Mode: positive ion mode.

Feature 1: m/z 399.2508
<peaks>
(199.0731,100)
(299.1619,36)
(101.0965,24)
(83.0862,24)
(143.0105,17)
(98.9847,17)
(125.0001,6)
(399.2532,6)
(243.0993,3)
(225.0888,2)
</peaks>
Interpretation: Peaks explained: 299.1619 C12H28O6P+, 199.0731 C6H16O5P+, 101.0965 C6H13O+, 83.0862 C6H11+. C18H39O7P, seen as [M+H]+. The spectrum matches Tri(butoxyethyl)phosphate, CCCCOCCOP(=O)(OCCOCCCC)OCCOCCCC (MSI level 2). Belongs to Organic phosphoric acids and derivatives. Retention time: 624 s.

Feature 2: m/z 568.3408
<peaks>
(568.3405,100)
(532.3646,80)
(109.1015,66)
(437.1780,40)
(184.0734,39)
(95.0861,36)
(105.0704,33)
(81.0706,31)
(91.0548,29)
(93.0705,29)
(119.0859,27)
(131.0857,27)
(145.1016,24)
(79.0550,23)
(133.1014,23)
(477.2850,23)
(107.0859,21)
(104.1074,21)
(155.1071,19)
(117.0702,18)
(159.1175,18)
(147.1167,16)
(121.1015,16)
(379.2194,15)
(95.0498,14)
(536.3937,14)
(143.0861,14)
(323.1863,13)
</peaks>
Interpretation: Main product ions: 184.0734 C5H15NO4P+, 109.1015 C8H13+. Level 3: LPC 22:6 | C30H50NO7P | [M+H]+. Retention time: 626 s.

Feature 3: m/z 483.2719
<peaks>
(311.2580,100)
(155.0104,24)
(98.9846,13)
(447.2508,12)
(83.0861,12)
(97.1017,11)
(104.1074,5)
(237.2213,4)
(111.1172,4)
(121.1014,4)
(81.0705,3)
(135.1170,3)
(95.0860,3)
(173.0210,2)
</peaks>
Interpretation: Fragment formulas: 311.2580 C19H35O3+, 155.0104 C3H8O5P+. Ion C22H44O9P+, likely [M+H]+ of C22H43O9P; structure open. Likely class: Glycerophospholipids. Estimated probability 0.99. Retention time: 628 s.

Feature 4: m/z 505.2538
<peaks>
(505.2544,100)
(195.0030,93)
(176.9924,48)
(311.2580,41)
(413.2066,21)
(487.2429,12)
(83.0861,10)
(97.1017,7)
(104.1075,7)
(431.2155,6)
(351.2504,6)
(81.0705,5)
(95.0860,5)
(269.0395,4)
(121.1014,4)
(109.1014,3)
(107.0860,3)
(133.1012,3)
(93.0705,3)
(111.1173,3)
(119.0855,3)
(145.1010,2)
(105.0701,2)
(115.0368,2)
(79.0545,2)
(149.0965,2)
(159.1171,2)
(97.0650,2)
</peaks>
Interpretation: Fragments: 413.2066 C19H35NaO6P+, 311.2580 C19H35O3+, 195.0030 C3H9NaO6P+, 176.9924 C3H7NaO5P+, 97.1017 C7H13+, 83.0861 C6H11+. [M+Na]+ of LPG 16:1, C22H43O9P. Estimated probability 0.97. Retention time: 629 s.

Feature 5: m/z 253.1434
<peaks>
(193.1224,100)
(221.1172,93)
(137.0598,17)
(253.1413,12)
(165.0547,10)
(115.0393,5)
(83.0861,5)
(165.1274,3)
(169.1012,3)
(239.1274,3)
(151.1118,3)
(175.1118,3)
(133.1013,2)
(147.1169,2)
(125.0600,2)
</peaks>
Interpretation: Fragments: 221.1172 C13H17O3+, 193.1224 C12H17O2+. Ion C14H21O4+, likely [M+H]+ of C14H20O4; structure open. Estimated probability 0.98. Retention time: 631 s.
Possible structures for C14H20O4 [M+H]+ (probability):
  COC(=O)CCC(=O)C1=C(C)C(=O)CCC1(C)C (in silico) 0.09
  COC(=O)C1(C)CC2C(=O)CC1(C)C(=O)C2(C)C 0.07
  not listed 0.84

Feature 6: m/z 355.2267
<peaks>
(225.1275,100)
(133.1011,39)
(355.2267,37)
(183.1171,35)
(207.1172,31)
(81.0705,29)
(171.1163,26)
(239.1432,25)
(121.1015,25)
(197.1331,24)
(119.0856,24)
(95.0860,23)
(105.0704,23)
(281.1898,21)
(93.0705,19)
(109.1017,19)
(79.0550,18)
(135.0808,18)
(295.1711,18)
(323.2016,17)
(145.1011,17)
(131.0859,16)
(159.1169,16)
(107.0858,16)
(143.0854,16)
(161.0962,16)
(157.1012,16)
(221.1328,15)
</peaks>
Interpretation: Fragments: 225.1275 C16H17O+, 207.1172 C16H15+, 183.1171 C14H15+, 81.0705 C6H9+. The ion is C23H31O3+. Estimated probability 1.00. Retention time: 632 s.

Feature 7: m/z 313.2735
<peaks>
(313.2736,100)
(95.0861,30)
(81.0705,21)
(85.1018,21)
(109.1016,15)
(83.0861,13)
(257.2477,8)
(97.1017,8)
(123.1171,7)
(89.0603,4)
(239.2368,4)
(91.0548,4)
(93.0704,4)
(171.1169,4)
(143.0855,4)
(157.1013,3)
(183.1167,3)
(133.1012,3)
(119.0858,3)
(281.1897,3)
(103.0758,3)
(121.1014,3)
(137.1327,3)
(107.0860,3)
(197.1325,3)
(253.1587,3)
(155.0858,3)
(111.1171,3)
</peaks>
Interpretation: Fragments: 257.2477 C16H33O2+, 109.1016 C8H13+, 95.0861 C7H11+, 85.1018 C6H13+, 83.0861 C6H11+, 81.0705 C6H9+. The ion is C19H37O3+. Estimated probability 1.00. Retention time: 634 s.

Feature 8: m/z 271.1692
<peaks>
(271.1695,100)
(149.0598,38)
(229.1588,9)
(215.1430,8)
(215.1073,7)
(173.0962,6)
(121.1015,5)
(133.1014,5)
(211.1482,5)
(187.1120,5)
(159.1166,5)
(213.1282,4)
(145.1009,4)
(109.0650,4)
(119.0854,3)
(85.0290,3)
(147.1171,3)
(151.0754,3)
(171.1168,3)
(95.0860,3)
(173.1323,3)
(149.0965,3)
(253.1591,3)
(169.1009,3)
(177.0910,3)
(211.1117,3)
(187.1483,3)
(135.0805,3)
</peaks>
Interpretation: The ion is C18H23O2+. Estimated probability 1.00. Retention time: 644 s.

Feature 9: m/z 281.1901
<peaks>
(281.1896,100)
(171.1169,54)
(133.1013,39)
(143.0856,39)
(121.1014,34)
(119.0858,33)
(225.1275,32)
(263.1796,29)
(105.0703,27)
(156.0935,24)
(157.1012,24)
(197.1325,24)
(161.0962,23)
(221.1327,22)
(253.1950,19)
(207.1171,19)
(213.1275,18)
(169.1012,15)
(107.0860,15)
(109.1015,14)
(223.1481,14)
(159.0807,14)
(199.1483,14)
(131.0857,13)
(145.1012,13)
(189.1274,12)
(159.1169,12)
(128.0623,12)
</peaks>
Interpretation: Main product ions: 263.1796 C20H23+, 225.1275 C16H17O+, 171.1169 C13H15+, 143.0856 C11H11+, 121.1014 C9H13+, 119.0858 C9H11+. The ion is C20H25O+. Estimated probability 1.00. Retention time: 645 s.

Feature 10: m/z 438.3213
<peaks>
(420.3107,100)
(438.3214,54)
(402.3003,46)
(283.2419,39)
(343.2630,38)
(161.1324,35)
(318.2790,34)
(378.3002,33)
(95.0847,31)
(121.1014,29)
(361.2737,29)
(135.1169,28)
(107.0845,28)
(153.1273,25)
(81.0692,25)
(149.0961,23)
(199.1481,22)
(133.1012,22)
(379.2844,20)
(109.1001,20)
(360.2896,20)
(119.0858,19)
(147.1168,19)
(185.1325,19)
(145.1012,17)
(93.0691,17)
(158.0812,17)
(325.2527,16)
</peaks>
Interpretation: Main product ions: 420.3107 C25H42NO4+, 402.3003 C25H40NO3+. The ion is C25H44NO5+. Estimated probability 0.99. Retention time: 646 s.

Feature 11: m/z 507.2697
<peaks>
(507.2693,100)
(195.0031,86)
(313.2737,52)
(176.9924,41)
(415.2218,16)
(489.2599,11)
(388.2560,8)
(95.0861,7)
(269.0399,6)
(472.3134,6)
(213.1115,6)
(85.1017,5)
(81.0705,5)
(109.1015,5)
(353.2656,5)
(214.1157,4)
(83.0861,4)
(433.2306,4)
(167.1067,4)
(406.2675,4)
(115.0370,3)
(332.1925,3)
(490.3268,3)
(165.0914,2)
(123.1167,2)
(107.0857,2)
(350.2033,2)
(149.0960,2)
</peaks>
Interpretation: Main product ions: 313.2737 C19H37O3+, 195.0031 C3H9NaO6P+, 176.9924 C3H7NaO5P+. [M+Na]+ of LPG 16:0, C22H45O9P. Estimated probability 0.91. Retention time: 648 s.

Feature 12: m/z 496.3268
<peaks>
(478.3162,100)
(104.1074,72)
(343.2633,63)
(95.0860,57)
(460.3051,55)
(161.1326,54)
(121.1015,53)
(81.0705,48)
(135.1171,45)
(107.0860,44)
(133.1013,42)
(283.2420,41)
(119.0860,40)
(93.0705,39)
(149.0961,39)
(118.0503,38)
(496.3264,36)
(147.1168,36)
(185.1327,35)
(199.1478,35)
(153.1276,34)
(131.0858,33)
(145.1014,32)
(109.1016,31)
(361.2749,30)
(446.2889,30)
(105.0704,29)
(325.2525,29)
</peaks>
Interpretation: Fragment formulas: 478.3162 C27H44NO6+, 104.1074 C5H14NO+. The ion is C27H46NO7+. Estimated probability 0.96. Retention time: 649 s.

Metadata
Source given for the study: environmental samples
Mass spectrometer: Q Exactive
Preparation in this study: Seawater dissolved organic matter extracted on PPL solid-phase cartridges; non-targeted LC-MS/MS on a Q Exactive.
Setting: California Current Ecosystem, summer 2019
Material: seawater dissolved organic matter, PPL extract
Extract: PPL solid-phase extraction
Data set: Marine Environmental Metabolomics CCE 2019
